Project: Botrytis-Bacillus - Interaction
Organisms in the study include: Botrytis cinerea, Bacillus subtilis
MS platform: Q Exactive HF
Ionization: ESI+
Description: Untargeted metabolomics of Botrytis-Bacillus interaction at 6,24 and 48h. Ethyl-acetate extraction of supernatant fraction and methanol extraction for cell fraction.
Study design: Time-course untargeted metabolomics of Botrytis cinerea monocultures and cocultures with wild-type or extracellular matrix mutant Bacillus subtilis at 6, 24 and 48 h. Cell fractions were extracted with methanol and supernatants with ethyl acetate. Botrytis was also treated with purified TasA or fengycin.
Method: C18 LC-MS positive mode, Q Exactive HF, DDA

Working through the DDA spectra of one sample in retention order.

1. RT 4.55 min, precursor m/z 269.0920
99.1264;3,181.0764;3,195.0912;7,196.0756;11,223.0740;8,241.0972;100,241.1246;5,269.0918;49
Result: Likely formula C15H12N2O3 ([M+H]+, ion C15H13N2O3+). Estimated probability 0.97.
Structure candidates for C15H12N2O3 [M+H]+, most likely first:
0.14 CCC(=O)c1nc(C(=O)O)cc2c1[nH]c1ccccc12 (in silico)
0.11 1-acetyl-4-methyl-9H-pyrido[3,4-b]indole-3-carboxylic acid, CC(=O)c1nc(C(=O)O)c(C)c2c1[nH]c1ccccc12
0.05 CC(=O)c1nc(C(=O)O)cc2c3ccccc3n(C)c12 (in silico)
0.70 something else
Peak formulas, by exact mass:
m/z 195.0912 C13H11N2+ (C2H2O3 lost)
m/z 196.0756 C13H10NO+ (C2H3NO2 lost)
m/z 241.0972 C14H13N2O2+ (CO lost)
m/z 269.0918 precursor

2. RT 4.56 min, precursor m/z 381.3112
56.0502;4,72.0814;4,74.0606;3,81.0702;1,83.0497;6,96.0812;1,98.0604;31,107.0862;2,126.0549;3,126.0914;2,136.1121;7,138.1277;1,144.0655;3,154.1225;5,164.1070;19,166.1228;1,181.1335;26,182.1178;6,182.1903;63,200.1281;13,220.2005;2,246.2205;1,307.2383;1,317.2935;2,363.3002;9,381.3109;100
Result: Likely formula C22H40N2O3 ([M+H]+, ion C22H41N2O3+). Estimated probability 0.87.
Structure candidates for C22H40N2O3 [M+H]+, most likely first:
0.29 CC1(C)CC2(CC(C)(C)N1O)OC1(CCCCCCCCCCC1)NC2=O
0.04 CC1(C)CC2(CC(C)(CO)N1)OC1(CCCCCCCCCCC1)NC2=O (in silico)
0.67 something else
Peak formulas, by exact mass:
m/z 56.0502 C3H6N+
m/z 72.0814 C4H10N+
m/z 74.0606 C3H8NO+
m/z 83.0497 C5H7O+
m/z 98.0604 C5H8NO+
m/z 126.0549 C6H8NO2+
m/z 136.1121 C9H14N+
m/z 144.0655 C6H10NO3+
m/z 154.1225 C9H16NO+
m/z 164.1070 C10H14NO+
m/z 181.1335 C10H17N2O+
m/z 182.1178 C10H16NO2+
m/z 182.1903 C12H24N+
m/z 200.1281 C10H18NO3+
m/z 363.3002 C22H39N2O2+ (H2O lost)
m/z 381.3109 precursor

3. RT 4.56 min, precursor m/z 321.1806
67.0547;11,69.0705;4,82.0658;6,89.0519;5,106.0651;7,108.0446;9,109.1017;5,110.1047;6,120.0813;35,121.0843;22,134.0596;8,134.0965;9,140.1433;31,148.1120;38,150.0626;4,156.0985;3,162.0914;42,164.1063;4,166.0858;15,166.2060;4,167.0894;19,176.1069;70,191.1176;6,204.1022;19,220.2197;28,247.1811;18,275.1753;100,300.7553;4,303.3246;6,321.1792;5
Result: Best ion formula, uncertain: C17H25N2O4+. Estimated probability 0.68.
Peak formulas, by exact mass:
m/z 67.0547 C5H7+
m/z 69.0705 C5H9+
m/z 82.0658 C5H8N+
m/z 106.0651 C7H8N+
m/z 108.0446 C6H6NO+
m/z 109.1017 C8H13+
m/z 120.0813 C8H10N+
m/z 134.0596 C8H8NO+
m/z 134.0965 C9H12N+
m/z 140.1433 C9H18N+
m/z 148.1120 C10H14N+
m/z 162.0914 C10H12NO+
m/z 164.1063 C10H14NO+
m/z 166.0858 C9H12NO2+
m/z 176.1069 C11H14NO+
m/z 191.1176 C11H15N2O+
m/z 204.1022 C12H14NO2+
m/z 247.1811 C15H23N2O+ (C2H2O3 lost)
m/z 275.1753 C16H23N2O2+ (CH2O2 lost)
m/z 321.1792 precursor

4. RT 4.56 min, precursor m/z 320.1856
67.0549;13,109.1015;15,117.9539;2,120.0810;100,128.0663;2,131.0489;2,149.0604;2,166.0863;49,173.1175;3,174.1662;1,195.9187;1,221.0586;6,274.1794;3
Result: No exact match. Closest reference: 3-hydroxynonanoyl phenylalanine, CCCCCCC(O)CC(=O)NC(Cc1ccccc1)C(=O)O ([M+H]+ 322.2013), shifted by -2.0157 (-H2). That gives C18H25NO4 ([M+H]+). Most simply two fewer hydrogens (one more ring or double bond), position undetermined. The scaffold is a hypothesis.
Peak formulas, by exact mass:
m/z 67.0549 C5H7+
m/z 109.1015 C8H13+
m/z 120.0810 C8H10N+
m/z 131.0489 C9H7O+
m/z 149.0604 C9H9O2+
m/z 166.0863 C9H12NO2+

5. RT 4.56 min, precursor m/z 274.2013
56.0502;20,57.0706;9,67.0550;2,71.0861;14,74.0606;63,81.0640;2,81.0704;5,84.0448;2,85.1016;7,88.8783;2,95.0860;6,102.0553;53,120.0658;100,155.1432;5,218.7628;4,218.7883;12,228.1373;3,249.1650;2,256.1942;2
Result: Likely formula C14H27NO4 ([M+H]+, ion C14H28NO4+). Estimated probability 1.00.
Structure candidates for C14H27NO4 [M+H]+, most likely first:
0.11 Thr-C10:0, CCCCCCCCCC(=O)NC(C(=O)O)C(C)O (in silico)
0.89 something else
Peak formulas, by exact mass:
m/z 56.0502 C3H6N+
m/z 57.0706 C4H9+
m/z 71.0861 C5H11+
m/z 74.0606 C3H8NO+
m/z 81.0704 C6H9+
m/z 85.1016 C6H13+
m/z 95.0860 C7H11+
m/z 102.0553 C4H8NO2+
m/z 120.0658 C4H10NO3+
m/z 155.1432 C10H19O+

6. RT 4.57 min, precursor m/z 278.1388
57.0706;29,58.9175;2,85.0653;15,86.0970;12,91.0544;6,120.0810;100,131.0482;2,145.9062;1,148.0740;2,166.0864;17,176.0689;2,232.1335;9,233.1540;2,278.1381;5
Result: Likely formula C15H19NO4 ([M+H]+, ion C15H20NO4+). Likely class: Carboxylic acids and derivatives. Estimated probability 0.99.
Structure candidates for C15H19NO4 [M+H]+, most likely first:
0.15 CC(C)CC(=O)C(=O)NC(Cc1ccccc1)C(=O)O (in silico)
0.03 CCC(C)C(=O)C(=O)NC(Cc1ccccc1)C(=O)O (in silico)
0.82 something else
Peak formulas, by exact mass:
m/z 57.0706 C4H9+
m/z 85.0653 C5H9O+
m/z 86.0970 C5H12N+
m/z 91.0544 C7H7+
m/z 120.0810 C8H10N+
m/z 166.0864 C9H12NO2+
m/z 232.1335 C14H18NO2+ (CH2O2 lost)
m/z 278.1381 precursor

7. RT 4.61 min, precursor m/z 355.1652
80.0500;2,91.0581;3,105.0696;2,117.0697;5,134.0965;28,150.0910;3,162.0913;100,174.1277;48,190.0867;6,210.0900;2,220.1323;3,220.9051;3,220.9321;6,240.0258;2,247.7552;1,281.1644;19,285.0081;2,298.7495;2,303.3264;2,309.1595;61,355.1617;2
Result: Likely formula C20H22N2O4 ([M+H]+, ion C20H23N2O4+). Likely class: Carboxylic acids and derivatives. Estimated probability 0.98.
Peak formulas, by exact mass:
m/z 117.0697 C9H9+
m/z 134.0965 C9H12N+
m/z 162.0913 C10H12NO+
m/z 174.1277 C12H16N+
m/z 190.0867 C11H12NO2+
m/z 281.1644 C18H21N2O+ (C2H2O3 lost)
m/z 309.1595 C19H21N2O2+ (CH2O2 lost)
m/z 355.1617 precursor

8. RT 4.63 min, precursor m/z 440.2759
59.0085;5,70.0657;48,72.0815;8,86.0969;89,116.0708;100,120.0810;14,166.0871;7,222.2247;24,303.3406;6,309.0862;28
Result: Likely formula C22H37N3O6 ([M+H]+, ion C22H38N3O6+). Likely class: Carboxylic acids and derivatives. Estimated probability 0.91.
Peak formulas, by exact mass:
m/z 70.0657 C4H8N+
m/z 72.0815 C4H10N+
m/z 86.0969 C5H12N+
m/z 116.0708 C5H10NO2+
m/z 120.0810 C8H10N+
m/z 166.0871 C9H12NO2+

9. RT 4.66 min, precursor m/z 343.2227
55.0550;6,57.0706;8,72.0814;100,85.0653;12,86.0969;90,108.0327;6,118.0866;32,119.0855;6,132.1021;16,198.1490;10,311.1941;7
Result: Likely formula C17H30N2O5 ([M+H]+, ion C17H31N2O5+). Estimated probability 0.99.
Peak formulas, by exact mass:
m/z 55.0550 C4H7+
m/z 57.0706 C4H9+
m/z 72.0814 C4H10N+
m/z 85.0653 C5H9O+
m/z 86.0969 C5H12N+
m/z 118.0866 C5H12NO2+
m/z 119.0855 C9H11+
m/z 132.1021 C6H14NO2+
m/z 198.1490 C11H20NO2+

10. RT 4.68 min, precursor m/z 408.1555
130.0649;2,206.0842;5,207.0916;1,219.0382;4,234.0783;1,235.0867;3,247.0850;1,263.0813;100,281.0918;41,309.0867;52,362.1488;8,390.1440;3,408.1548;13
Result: Likely formula C22H21N3O5 ([M+H]+, ion C22H22N3O5+). Estimated probability 0.96.
Structure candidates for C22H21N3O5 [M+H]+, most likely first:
0.23 CC(C)C(NC(=O)c1cc2c([nH]c3ccccc32)c(-c2ccc(CO)o2)n1)C(=O)O (in silico)
0.77 something else
Peak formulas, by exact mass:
m/z 263.0813 C16H11N2O2+
m/z 281.0918 C16H13N2O3+
m/z 309.0867 C17H13N2O4+ (C5H9NO lost)
m/z 408.1548 precursor

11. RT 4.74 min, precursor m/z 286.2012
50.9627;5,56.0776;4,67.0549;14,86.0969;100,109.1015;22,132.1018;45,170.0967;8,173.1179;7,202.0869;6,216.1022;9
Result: Composition C15H28NO4+; not identified further. Estimated probability 1.00.
Peak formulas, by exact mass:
m/z 67.0549 C5H7+
m/z 86.0969 C5H12N+
m/z 109.1015 C8H13+
m/z 132.1018 C6H14NO2+
m/z 170.0967 C12H12N+
m/z 173.1179 C9H17O3+

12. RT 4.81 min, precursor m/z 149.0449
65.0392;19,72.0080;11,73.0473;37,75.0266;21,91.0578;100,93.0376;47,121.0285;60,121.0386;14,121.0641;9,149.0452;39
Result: Not annotated.

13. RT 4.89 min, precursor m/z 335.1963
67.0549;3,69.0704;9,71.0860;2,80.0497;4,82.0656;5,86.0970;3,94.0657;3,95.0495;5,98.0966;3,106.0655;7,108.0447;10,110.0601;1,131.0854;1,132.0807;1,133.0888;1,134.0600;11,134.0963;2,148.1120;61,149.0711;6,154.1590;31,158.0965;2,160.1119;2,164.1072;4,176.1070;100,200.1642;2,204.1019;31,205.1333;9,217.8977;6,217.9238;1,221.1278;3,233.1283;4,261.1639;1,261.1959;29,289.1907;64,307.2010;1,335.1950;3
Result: Likely formula C18H26N2O4 ([M+H]+, ion C18H27N2O4+). Estimated probability 0.86.
Peak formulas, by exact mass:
m/z 69.0704 C5H9+
m/z 82.0656 C5H8N+
m/z 95.0495 C6H7O+
m/z 106.0655 C7H8N+
m/z 108.0447 C6H6NO+
m/z 134.0600 C8H8NO+
m/z 148.1120 C10H14N+
m/z 149.0711 C8H9N2O+
m/z 154.1590 C10H20N+
m/z 164.1072 C10H14NO+
m/z 176.1070 C11H14NO+
m/z 204.1019 C12H14NO2+
m/z 205.1333 C12H17N2O+
m/z 233.1283 C13H17N2O2+
m/z 261.1959 C16H25N2O+ (C2H2O3 lost)
m/z 289.1907 C17H25N2O2+ (CH2O2 lost)
m/z 335.1950 precursor

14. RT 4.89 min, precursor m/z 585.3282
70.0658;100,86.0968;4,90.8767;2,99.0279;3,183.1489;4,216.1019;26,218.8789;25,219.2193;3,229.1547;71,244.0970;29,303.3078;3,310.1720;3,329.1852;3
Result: No annotation.

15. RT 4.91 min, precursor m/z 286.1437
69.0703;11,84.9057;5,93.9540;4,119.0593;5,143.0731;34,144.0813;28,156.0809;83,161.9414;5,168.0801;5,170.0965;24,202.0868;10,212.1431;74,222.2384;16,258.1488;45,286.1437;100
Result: Likely formula C17H19NO3 ([M+H]+, ion C17H20NO3+). Estimated probability 0.79.
Structure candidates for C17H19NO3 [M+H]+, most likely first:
0.09 2-[formyl(naphthalen-1-yl)amino]-4-methylpentanoic acid, CC(C)CC(C(=O)O)N(C=O)c1cccc2ccccc12
0.05 CC(C)CC(C(=O)O)N(C=O)c1ccc2ccccc2c1 (in silico)
0.86 something else
Peak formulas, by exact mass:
m/z 69.0703 C5H9+
m/z 143.0731 C10H9N+•
m/z 144.0813 C10H10N+
m/z 156.0809 C11H10N+
m/z 168.0801 C12H10N+
m/z 170.0965 C12H12N+
m/z 202.0868 C12H12NO2+ (C5H8O lost)
m/z 212.1431 C15H18N+ (C2H2O3 lost)
m/z 258.1488 C16H20NO2+ (CO lost)
m/z 286.1437 precursor

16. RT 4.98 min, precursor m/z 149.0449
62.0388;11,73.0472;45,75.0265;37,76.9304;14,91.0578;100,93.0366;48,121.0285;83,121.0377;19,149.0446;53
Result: No confident match or formula.

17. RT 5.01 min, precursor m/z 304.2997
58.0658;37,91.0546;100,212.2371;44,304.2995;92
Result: [M]+ of C21H38N: Benzododecinium, CCCCCCCCCCCC[N+](C)(C)Cc1ccccc1, or an isomer much like it. Estimated probability 0.97.
Structure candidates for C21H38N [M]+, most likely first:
0.97 Benzododecinium, CCCCCCCCCCCC[N+](C)(C)Cc1ccccc1
0.03 something else
Peak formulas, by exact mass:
m/z 58.0658 C3H8N+
m/z 91.0546 C7H7+
m/z 212.2371 C14H30N+ (C7H8 lost)
m/z 304.2995 precursor

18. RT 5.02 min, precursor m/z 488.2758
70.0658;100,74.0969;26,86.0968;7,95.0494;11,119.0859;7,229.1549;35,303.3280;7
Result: Likely formula C26H37N3O6 ([M+H]+, ion C26H38N3O6+). Estimated probability 0.97.
Peak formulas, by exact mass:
m/z 70.0658 C4H8N+
m/z 74.0969 C4H12N+
m/z 86.0968 C5H12N+
m/z 95.0494 C6H7O+
m/z 119.0859 C9H11+
m/z 229.1549 C11H21N2O3+
